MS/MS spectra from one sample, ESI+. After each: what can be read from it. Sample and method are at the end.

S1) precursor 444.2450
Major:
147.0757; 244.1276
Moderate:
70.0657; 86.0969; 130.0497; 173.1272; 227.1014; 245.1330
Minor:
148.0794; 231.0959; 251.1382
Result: Ion C19H34N5O7+, likely [M+H]+ of C19H33N5O7; structure open. (p = 0.98). Elutes at 2.1 min.
Candidates for C19H33N5O7 [M+H]+, with the chance of each: CCC(C)C(NC(=O)C(N)CO)C(=O)N1CCCC1C(=O)NC(CCC(N)=O)C(=O)O (in silico), p=0.13 | CC(C)CC(NC(=O)C(N)CO)C(=O)N1CCCC1C(=O)NC(CCC(N)=O)C(=O)O (in silico), p=0.06 | not listed, p=0.81
Peaks: 251.1382: C13H19N2O3+ | 244.1276: C10H18N3O4+ | 227.1014: C10H15N2O4+ | 173.1272: C8H17N2O2+ | 147.0757: C5H11N2O3+ | 130.0497: C5H8NO3+ | 86.0969: C5H12N+ | 70.0657: C4H8N+

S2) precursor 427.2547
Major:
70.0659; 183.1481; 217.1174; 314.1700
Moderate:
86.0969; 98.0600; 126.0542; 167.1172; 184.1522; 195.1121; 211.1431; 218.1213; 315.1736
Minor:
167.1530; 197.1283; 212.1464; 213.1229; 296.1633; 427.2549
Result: Ion C20H35N4O6+, likely [M+H]+ of C20H34N4O6; structure open. (p = 0.97). Elutes at 2.0 min.
Candidates for C20H34N4O6 [M+H]+, with the chance of each: CC(C)CC(N)C(=O)N1CCCC1C(=O)N1CCCC1C(=O)NC(C(=O)O)C(C)O (in silico), p=0.12 | CCC(C)C(N)C(=O)N1CCCC1C(=O)N1CCCC1C(=O)NC(C(=O)O)C(C)O (in silico), p=0.08 | not listed, p=0.80
Peaks: 427.2549: precursor | 314.1700: C14H24N3O5+ | 217.1174: C9H17N2O4+ | 211.1431: C11H19N2O2+ | 195.1121: C10H15N2O2+ | 183.1481: C10H19N2O+ | 167.1172: C9H15N2O+ | 126.0542: C6H8NO2+ | 98.0600: C5H8NO+ | 86.0969: C5H12N+

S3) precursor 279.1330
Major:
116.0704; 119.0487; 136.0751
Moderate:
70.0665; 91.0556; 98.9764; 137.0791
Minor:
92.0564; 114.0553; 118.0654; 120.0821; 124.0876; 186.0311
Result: Level 2: tyrosyl-proline | C14H18N2O4 | [M+H]+ | NC(Cc1ccc(O)cc1)C(=O)N1CCCC1C(=O)O. Elutes at 1.3 min.
Peaks: 136.0751: C8H10NO+ tyrosine immonium | 119.0487: C8H7O+ | 118.0654: C8H8N+ | 116.0704: C5H10NO2+ from *N1CCCC1C(=O)O | 114.0553: C5H8NO2+ from *N1CCCC1C(=O)O

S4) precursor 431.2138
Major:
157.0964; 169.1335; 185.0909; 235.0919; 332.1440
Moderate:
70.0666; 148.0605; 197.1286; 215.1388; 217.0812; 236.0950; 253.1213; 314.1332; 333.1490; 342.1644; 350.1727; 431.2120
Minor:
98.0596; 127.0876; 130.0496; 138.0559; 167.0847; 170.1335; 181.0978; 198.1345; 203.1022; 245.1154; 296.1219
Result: Ion C18H31N4O8+, likely [M+H]+ of C18H30N4O8; structure open. Likely class: Polypeptides. (p = 0.94). Elutes at 0.6 min.
Candidates for C18H30N4O8 [M+H]+, with the chance of each: CC(C)C(N)C(=O)N1CCCC1C(=O)NC(CO)C(=O)NC(CCC(=O)O)C(=O)O (in silico), p=0.21 | not listed, p=0.79
Peaks: 431.2120: precursor | 342.1644: C15H24N3O6+ | 332.1440: C13H22N3O7+ | 314.1332: C13H20N3O6+ | 235.0919: C8H15N2O6+ | 217.0812: C8H13N2O5+ | 215.1388: C10H19N2O3+ | 185.0909: C8H13N2O3+ | 169.1335: C9H17N2O+ | 167.0847: C13H11+ | 157.0964: C7H13N2O2+ | 148.0605: C5H10NO4+ | 98.0596: C5H8NO+

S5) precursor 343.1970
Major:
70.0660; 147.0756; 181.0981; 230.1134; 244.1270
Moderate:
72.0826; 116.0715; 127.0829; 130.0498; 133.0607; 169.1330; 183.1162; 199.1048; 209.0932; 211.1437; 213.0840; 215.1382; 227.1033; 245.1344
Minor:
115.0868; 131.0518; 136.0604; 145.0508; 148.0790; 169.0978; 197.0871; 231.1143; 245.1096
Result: Ion C15H27N4O5+, likely [M+H]+ of C15H26N4O5; structure open. (p = 0.90). Elutes at 0.7 min.
Candidates for C15H26N4O5 [M+H]+, with the chance of each: Val-Pro-Gln, CC(C)C(N)C(=O)N1CCCC1C(=O)NC(CCC(N)=O)C(=O)O, p=0.48 | not listed, p=0.52
Peaks: 244.1270: C10H18N3O4+ | 227.1033: C13H13N3O+• | 215.1382: C10H19N2O3+ | 211.1437: C11H19N2O2+ | 209.0932: C13H11N3+• | 169.1330: C9H17N2O+ | 147.0756: C5H11N2O3+ | 133.0607: C4H9N2O3+ | 130.0498: C5H8NO3+

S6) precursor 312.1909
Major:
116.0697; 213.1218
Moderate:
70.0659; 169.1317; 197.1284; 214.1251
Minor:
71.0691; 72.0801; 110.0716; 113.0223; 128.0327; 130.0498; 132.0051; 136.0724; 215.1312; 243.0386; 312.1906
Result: Val-pro-pro, CC(C)C(N)C(=O)N1CCCC1C(=O)N1CCCC1C(=O)O or a close isomer (C15H25N3O4, [M+H]+). (p = 0.97). Elutes at 1.0 min.
Candidates for C15H25N3O4 [M+H]+, with the chance of each: Val-pro-pro, CC(C)C(N)C(=O)N1CCCC1C(=O)N1CCCC1C(=O)O, p=0.97 | not listed, p=0.03
Peaks: 312.1906: precursor | 213.1218: C10H17N2O3+ | 197.1284: C10H17N2O2+ | 116.0697: C5H10NO2+ | 110.0716: C5H8N3+

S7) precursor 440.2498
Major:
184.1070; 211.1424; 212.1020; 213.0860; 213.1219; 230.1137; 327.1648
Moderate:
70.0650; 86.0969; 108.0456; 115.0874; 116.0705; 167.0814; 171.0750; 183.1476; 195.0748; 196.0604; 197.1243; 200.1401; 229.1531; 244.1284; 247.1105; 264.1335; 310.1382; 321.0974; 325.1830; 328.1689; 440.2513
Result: Ion C20H34N5O6+, likely [M+H]+ of C20H33N5O6; structure open. (p = 0.97). Elutes at 2.1 min.
Candidates for C20H33N5O6 [M+H]+, with the chance of each: CCC(C)C(N)C(=O)N1CCCC1C(=O)NC(CC(N)=O)C(=O)N1CCCC1C(=O)O (in silico), p=0.07 | CC(C)CC(N)C(=O)N1CCCC1C(=O)NC(CC(N)=O)C(=O)N1CCCC1C(=O)O (in silico), p=0.05 | not listed, p=0.88
Peaks: 440.2513: precursor | 327.1648: C14H23N4O5+ | 310.1382: C14H20N3O5+ | 264.1335: C13H18N3O3+ | 244.1284: C10H18N3O4+ | 229.1531: C11H21N2O3+ | 213.1219: C10H17N2O3+ | 213.0860: C9H13N2O4+ | 212.1020: C9H14N3O3+ | 211.1424: C11H19N2O2+ | 197.1243: C5H17N4O4+ | 195.0748: C9H11N2O3+ | 184.1070: C8H14N3O2+ | 183.1476: C10H19N2O+ | 171.0750: C7H11N2O3+ | 167.0814: C8H11N2O2+ | 116.0705: C5H10NO2+ | 86.0969: C5H12N+ | 70.0650: C4H8N+

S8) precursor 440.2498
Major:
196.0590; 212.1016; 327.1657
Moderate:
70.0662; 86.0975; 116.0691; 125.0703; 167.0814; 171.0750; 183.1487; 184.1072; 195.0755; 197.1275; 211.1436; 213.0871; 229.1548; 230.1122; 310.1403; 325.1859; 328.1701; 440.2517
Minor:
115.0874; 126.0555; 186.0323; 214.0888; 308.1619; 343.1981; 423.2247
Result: Ion C20H34N5O6+, likely [M+H]+ of C20H33N5O6; structure open. (p = 0.97). Elutes at 2.2 min.
Candidates for C20H33N5O6 [M+H]+, with the chance of each: CC(C)CC(N)C(=O)N1CCCC1C(=O)NC(CC(N)=O)C(=O)N1CCCC1C(=O)O (in silico), p=0.06 | CCC(C)C(N)C(=O)N1CCCC1C(=O)NC(CC(N)=O)C(=O)N1CCCC1C(=O)O (in silico), p=0.04 | not listed, p=0.90
Peaks: 440.2517: precursor | 325.1859: C15H25N4O4+ | 230.1122: C9H16N3O4+ | 212.1016: C9H14N3O3+ | 211.1436: C11H19N2O2+ | 197.1275: C10H17N2O2+ | 196.0590: C9H10NO4+ | 195.0755: C9H11N2O3+ | 184.1072: C8H14N3O2+ | 183.1487: C10H19N2O+ | 171.0750: C7H11N2O3+ | 167.0814: C8H11N2O2+ | 125.0703: C6H9N2O+

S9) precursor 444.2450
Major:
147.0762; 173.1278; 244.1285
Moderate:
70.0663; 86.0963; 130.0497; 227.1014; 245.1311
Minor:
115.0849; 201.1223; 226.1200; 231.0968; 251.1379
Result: Ion C19H34N5O7+, likely [M+H]+ of C19H33N5O7; structure open. (p = 0.99). Elutes at 2.1 min.
Candidates for C19H33N5O7 [M+H]+, with the chance of each: CCC(C)C(NC(=O)C(N)CO)C(=O)N1CCCC1C(=O)NC(CCC(N)=O)C(=O)O (in silico), p=0.13 | CC(C)CC(NC(=O)C(N)CO)C(=O)N1CCCC1C(=O)NC(CCC(N)=O)C(=O)O (in silico), p=0.06 | not listed, p=0.81
Peaks: 244.1285: C10H18N3O4+ | 227.1014: C10H15N2O4+ | 173.1278: C8H17N2O2+ | 147.0762: C5H11N2O3+ | 130.0497: C5H8NO3+ | 86.0963: C5H12N+

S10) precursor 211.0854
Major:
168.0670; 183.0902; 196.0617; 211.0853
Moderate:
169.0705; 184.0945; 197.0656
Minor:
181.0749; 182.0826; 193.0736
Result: [M+H]+ of Pyocyanin (C13H10N2O); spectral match. Cn1c2cccc(=O)c-2nc2ccccc21. Elutes at 1.9 min.
Peaks: 211.0853: precursor | 196.0617: C12H8N2O+• | 183.0902: C12H11N2+ | 181.0749: C12H9N2+ | 168.0670: C11H8N2+•

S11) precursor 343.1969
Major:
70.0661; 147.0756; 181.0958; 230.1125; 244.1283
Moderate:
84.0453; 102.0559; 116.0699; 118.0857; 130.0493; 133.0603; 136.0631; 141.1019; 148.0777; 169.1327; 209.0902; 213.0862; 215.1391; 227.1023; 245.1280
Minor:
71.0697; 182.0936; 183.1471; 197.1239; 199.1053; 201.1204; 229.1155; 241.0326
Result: Ion C15H27N4O5+, likely [M+H]+ of C15H26N4O5; structure open. (p = 0.91). Elutes at 0.7 min.
Candidates for C15H26N4O5 [M+H]+, with the chance of each: Val-Pro-Gln, CC(C)C(N)C(=O)N1CCCC1C(=O)NC(CCC(N)=O)C(=O)O, p=0.48 | not listed, p=0.52
Peaks: 245.1280: C14H17N2O2+ | 244.1283: C10H18N3O4+ | 230.1125: C9H16N3O4+ | 227.1023: C10H15N2O4+ | 213.0862: C9H13N2O4+ | 209.0902: C10H13N2O3+ | 181.0958: C9H13N2O2+ | 169.1327: C9H17N2O+ | 147.0756: C5H11N2O3+ | 141.1019: C7H13N2O+ | 133.0603: C4H9N2O3+ | 130.0493: C5H8NO3+ | 118.0857: C5H12NO2+ | 116.0699: C5H10NO2+

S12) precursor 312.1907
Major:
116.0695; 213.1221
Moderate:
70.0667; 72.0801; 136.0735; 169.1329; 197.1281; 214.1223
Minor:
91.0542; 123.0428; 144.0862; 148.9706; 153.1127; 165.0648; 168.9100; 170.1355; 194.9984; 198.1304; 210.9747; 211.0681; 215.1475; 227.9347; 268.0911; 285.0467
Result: Tentative: Val-pro-pro (C15H25N3O4, [M+H]+), CC(C)C(N)C(=O)N1CCCC1C(=O)N1CCCC1C(=O)O, or a close isomer. Elutes at 1.0 min.
Peaks: 213.1221: C10H17N2O3+ | 197.1281: C10H17N2O2+ | 169.1329: C9H17N2O+ | 116.0695: C5H10NO2+ | 72.0801: C4H10N+

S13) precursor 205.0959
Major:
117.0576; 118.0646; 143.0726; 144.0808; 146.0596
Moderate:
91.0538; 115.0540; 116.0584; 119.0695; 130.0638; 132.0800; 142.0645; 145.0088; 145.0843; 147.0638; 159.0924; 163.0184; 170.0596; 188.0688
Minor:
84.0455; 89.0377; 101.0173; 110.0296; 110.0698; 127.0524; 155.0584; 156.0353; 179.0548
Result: [M+H]+ of Tryptophan (C11H12N2O2); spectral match. NC(Cc1c[nH]c2ccccc12)C(=O)O. Elutes at 1.4 min.
Peaks: 188.0688: C11H10NO2+ | 170.0596: C11H8NO+ | 146.0596: C9H8NO+ | 144.0808: C10H10N+ | 143.0726: C10H9N+• | 142.0645: C10H8N+ | 132.0800: C9H10N+ from *Cc1c[nH]c2ccccc12 | 130.0638: C9H8N+ indolylmethyl (quinolinium) | 118.0646: C8H8N+ from *c1c[nH]c2ccccc12 | 117.0576: C8H7N+• | 115.0540: C9H7+ | 91.0538: C7H7+

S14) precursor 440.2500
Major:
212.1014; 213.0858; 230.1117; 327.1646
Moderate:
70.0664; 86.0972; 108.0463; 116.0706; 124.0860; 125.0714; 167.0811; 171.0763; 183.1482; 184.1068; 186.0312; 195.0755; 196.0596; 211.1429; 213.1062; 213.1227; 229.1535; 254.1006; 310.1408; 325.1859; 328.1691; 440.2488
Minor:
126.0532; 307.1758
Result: Ion C20H34N5O6+, likely [M+H]+ of C20H33N5O6; structure open. (p = 0.94). Elutes at 2.2 min.
Candidates for C20H33N5O6 [M+H]+, with the chance of each: CCC(C)C(N)C(=O)N1CCCC1C(=O)NC(CC(N)=O)C(=O)N1CCCC1C(=O)O (in silico), p=0.06 | CC(C)CC(N)C(=O)N1CCCC1C(=O)NC(CC(N)=O)C(=O)N1CCCC1C(=O)O (in silico), p=0.04 | not listed, p=0.90
Peaks: 440.2488: precursor | 327.1646: C14H23N4O5+ | 325.1859: C15H25N4O4+ | 307.1758: C15H23N4O3+ | 254.1006: C12H16NO5+ | 230.1117: C9H16N3O4+ | 229.1535: C11H21N2O3+ | 213.1227: C10H17N2O3+ | 213.0858: C9H13N2O4+ | 212.1014: C9H14N3O3+ | 211.1429: C11H19N2O2+ | 196.0596: C9H10NO4+ | 195.0755: C9H11N2O3+ | 184.1068: C8H14N3O2+ | 183.1482: C10H19N2O+ | 171.0763: C7H11N2O3+ | 167.0811: C8H11N2O2+ | 124.0860: C6H10N3+ | 116.0706: C5H10NO2+

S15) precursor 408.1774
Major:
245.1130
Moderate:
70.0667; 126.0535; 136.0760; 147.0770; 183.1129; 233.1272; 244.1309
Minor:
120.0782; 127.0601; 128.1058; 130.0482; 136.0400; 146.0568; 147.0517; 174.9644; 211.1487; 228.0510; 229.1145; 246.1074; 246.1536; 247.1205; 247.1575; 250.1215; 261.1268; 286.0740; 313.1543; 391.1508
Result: Formula only (level 4): C17H22FN7O4, [M+H]+. Elutes at 1.5 min.
Peaks: 246.1074: C10H12N7O+ | 245.1130: C11H13N6O+ | 233.1272: C13H17N2O2+ | 183.1129: C6H16FN2O3+ | 136.0760: C5H11FNO2+ | 126.0535: C6H8NO2+

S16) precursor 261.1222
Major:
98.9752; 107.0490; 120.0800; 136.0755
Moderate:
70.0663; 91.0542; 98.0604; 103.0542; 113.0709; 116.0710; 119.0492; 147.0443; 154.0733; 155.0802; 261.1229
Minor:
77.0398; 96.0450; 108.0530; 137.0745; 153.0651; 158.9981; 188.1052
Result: Ion formula C14H17N2O3+; adduct and structure open. (p = 1.00). Elutes at 2.2 min.
Peaks: 261.1229: precursor | 155.0802: C7H11N2O2+ | 154.0733: C7H10N2O2+• | 147.0443: C9H7O2+ | 136.0755: C8H10NO+ | 120.0800: C8H10N+ | 119.0492: C8H7O+ | 116.0710: C5H10NO2+ | 113.0709: C5H9N2O+ | 107.0490: C7H7O+ | 103.0542: C8H7+ | 98.0604: C5H8NO+ | 91.0542: C7H7+

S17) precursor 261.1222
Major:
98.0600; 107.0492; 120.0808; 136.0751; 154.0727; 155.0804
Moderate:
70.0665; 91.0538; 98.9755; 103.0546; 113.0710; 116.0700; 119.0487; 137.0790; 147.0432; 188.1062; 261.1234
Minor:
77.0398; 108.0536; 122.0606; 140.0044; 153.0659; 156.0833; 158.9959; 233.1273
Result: Formula C14H16N2O3, ion [M+H]+. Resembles cyclo(tyrosyl-prolyl) (O=C1NC(Cc2ccc(O)cc2)C(=O)N2CCCC12) but not peak for peak; possibly an isomer. Elutes at 2.3 min.
Peaks: 261.1234: precursor | 233.1273: C13H17N2O2+ | 188.1062: C12H14NO+ | 155.0804: C7H11N2O2+ | 154.0727: C7H10N2O2+• | 153.0659: C7H9N2O2+ | 147.0432: C9H7O2+ | 136.0751: C8H10NO+ | 119.0487: C8H7O+ | 113.0710: C5H9N2O+ | 107.0492: C7H7O+ | 98.0600: C5H8NO+ | 91.0538: C7H7+

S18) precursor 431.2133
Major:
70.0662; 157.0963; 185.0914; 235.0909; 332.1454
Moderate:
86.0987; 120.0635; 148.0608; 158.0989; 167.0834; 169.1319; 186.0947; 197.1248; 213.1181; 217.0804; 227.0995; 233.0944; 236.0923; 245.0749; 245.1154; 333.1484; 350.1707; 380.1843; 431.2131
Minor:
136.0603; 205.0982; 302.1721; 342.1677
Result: Ion C18H31N4O8+, likely [M+H]+ of C18H30N4O8; structure open. Likely class: Polypeptides. (p = 0.92). Elutes at 0.7 min.
Candidates for C18H30N4O8 [M+H]+, with the chance of each: CC(C)C(N)C(=O)N1CCCC1C(=O)NC(CO)C(=O)NC(CCC(=O)O)C(=O)O (in silico), p=0.21 | not listed, p=0.79
Peaks: 431.2131: precursor | 350.1707: C17H24N3O5+ | 245.1154: C15H17O3+ | 245.0749: C9H13N2O6+ | 235.0909: C8H15N2O6+ | 217.0804: C8H13N2O5+ | 213.1181: C5H17N4O5+ | 185.0914: C8H13N2O3+ | 169.1319: C9H17N2O+ | 157.0963: C7H13N2O2+ | 136.0603: C4H10NO4+

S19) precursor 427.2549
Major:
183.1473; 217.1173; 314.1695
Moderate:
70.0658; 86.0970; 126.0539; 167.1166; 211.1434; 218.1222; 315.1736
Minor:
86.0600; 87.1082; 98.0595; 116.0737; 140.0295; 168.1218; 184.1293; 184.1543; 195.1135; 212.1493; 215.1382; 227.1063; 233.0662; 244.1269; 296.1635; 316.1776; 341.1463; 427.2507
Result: Ion C20H35N4O6+, likely [M+H]+ of C20H34N4O6; structure open. (p = 0.96). Elutes at 1.9 min.
Candidates for C20H34N4O6 [M+H]+, with the chance of each: CC(C)CC(N)C(=O)N1CCCC1C(=O)N1CCCC1C(=O)NC(C(=O)O)C(C)O (in silico), p=0.12 | CCC(C)C(N)C(=O)N1CCCC1C(=O)N1CCCC1C(=O)NC(C(=O)O)C(C)O (in silico), p=0.08 | not listed, p=0.80
Peaks: 427.2507: precursor | 314.1695: C14H24N3O5+ | 217.1173: C9H17N2O4+ | 211.1434: C11H19N2O2+ | 183.1473: C10H19N2O+ | 167.1166: C9H15N2O+ | 126.0539: C6H8NO2+ | 98.0595: C5H8NO+

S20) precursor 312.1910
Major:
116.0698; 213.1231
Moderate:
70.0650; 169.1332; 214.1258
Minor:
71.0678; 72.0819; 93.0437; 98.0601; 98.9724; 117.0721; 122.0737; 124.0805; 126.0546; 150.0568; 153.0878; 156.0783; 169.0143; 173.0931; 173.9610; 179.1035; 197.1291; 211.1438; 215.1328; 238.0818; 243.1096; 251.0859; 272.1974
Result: Val-pro-pro, CC(C)C(N)C(=O)N1CCCC1C(=O)N1CCCC1C(=O)O or a close isomer (C15H25N3O4, [M+H]+). (p = 0.95). Elutes at 0.7 min.
Candidates for C15H25N3O4 [M+H]+, with the chance of each: Val-pro-pro, CC(C)C(N)C(=O)N1CCCC1C(=O)N1CCCC1C(=O)O, p=0.95 | not listed, p=0.05
Peaks: 213.1231: C10H17N2O3+ | 169.1332: C9H17N2O+ | 126.0546: C6H8NO2+ | 116.0698: C5H10NO2+ | 98.0601: C5H8NO+ | 70.0650: C4H8N+

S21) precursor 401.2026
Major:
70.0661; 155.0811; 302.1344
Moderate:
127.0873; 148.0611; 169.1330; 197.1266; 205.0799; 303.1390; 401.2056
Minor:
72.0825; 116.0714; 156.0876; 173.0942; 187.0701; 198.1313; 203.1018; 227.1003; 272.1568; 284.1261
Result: Ion C17H29N4O7+, likely [M+H]+ of C17H28N4O7; structure open. Likely class: Polypeptides. (p = 0.96). Elutes at 0.7 min.
Candidates for C17H28N4O7 [M+H]+, with the chance of each: CC(C)C(N)C(=O)N1CCCC1C(=O)NCC(=O)NC(CCC(=O)O)C(=O)O (in silico), p=0.20 | not listed, p=0.80
Peaks: 401.2056: precursor | 205.0799: C7H13N2O5+ | 197.1266: C10H17N2O2+ | 169.1330: C9H17N2O+ | 155.0811: C7H11N2O2+

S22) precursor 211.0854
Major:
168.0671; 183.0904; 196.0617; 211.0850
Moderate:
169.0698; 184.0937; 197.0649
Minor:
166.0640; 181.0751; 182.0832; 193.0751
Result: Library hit: Pyocyanin; C13H10N2O; [M+H]+; Cn1c2cccc(=O)c-2nc2ccccc21. Elutes at 1.9 min.
Peaks: 211.0850: precursor | 196.0617: C12H8N2O+• | 193.0751: C13H9N2+ | 183.0904: C12H11N2+ | 181.0751: C12H9N2+ | 168.0671: C11H8N2+•

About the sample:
Organism: Pseudomonas aeruginosa
Acquired on: impact
Strain: PAO1
Medium: LB
Setting: static 24-well plate, 37 C
Time: 72 h
Study: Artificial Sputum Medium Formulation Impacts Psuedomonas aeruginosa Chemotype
Tags: artificial sputum medium, ASM, Biofilm
Repository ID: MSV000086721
